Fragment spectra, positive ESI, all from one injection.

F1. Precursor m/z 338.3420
{"x": [95.0857,97.0648,97.1009,107.0852,109.1013,111.0801,121.1016,135.1165,149.1323,296.3280], "relInt": [97,63,68,99,70,64,100,91,89,61], "ann": ["C7H11+","","C7H13+","C8H11+","C8H13+","","C9H13+","C10H15+","C11H17+",""]}
Result: [M+H]+ of C22H43NO. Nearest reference: FA 22:1 amide; the fit is partial. It comes off at 418 s.

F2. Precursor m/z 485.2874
{"x": [98.9838,155.0110,173.0227,184.0733,239.2370,247.0604,257.2460,271.9857,313.2720,314.2753], "relInt": [18,12,12,11,6,5,6,4,100,27], "ann": ["","C3H8O5P+","","","C16H31O+","","C16H33O2+","","C19H37O3+",""]}
Result: [M+H]+ of C22H45O9P. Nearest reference: LPG 16:0; the fit is partial. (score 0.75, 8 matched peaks). It comes off at 212 s.

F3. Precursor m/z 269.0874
{"x": [110.0337,119.0343,120.0822,135.0304,137.0461,138.0488,152.0566,153.0402,153.0619,193.0958], "relInt": [10,8,7,9,100,7,36,11,6,14], "ann": ["","","","C5H3N4O+","C5H5N4O+","","","C5H5N4O2+","",""]}
Result: Likely formula C10H12N4O5 ([M+H]+, ion C10H13N4O5+). It comes off at 29 s.
Possible structures for C10H12N4O5 [M+H]+ (probability): Inosine, O=c1nc[nH]c2c1ncn2C1OC(CO)C(O)C1O: 0.28 | Allopurinol riboside, OCC1OC(n2ncc3c(O)ncnc32)C(O)C1O: 0.17 | O=C1N=CN=C2C1C=NN2C1OC(CO)C(O)C1O: 0.04 | none of these: 0.51

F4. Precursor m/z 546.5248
{"x": [109.1021,121.1030,143.0837,160.1201,165.0914,175.1508,250.2526,264.2664,265.2747,298.3440], "relInt": [29,27,33,28,100,27,56,90,46,50], "ann": ["","","","","C10H13O2+","","C17H32N+","","",""]}
Result: Lipid: Cer 36:2;O2 (C36H69NO3, [M+H-H2O]+). It comes off at 469 s.

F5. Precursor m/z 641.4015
{"x": [107.0883,165.0902,199.0241,217.0334,219.0326,447.3611,465.3684,466.3676,467.3633,641.4005], "relInt": [12,11,11,34,10,9,100,26,9,18], "ann": ["","C10H13O2+","C8H7O6+","C8H9O7+","","C32H47O+","C30H50NaO2+","","","C36H58NaO8+ (precursor)"]}
Result: The ion is C36H58NaO8+. It comes off at 295 s.

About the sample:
Source: Mus musculus
MS platform: impact
Material: feces
Genotype: ApoE knockout
Title: ApoE-Knockout Mice Hypoxia Antibiotics
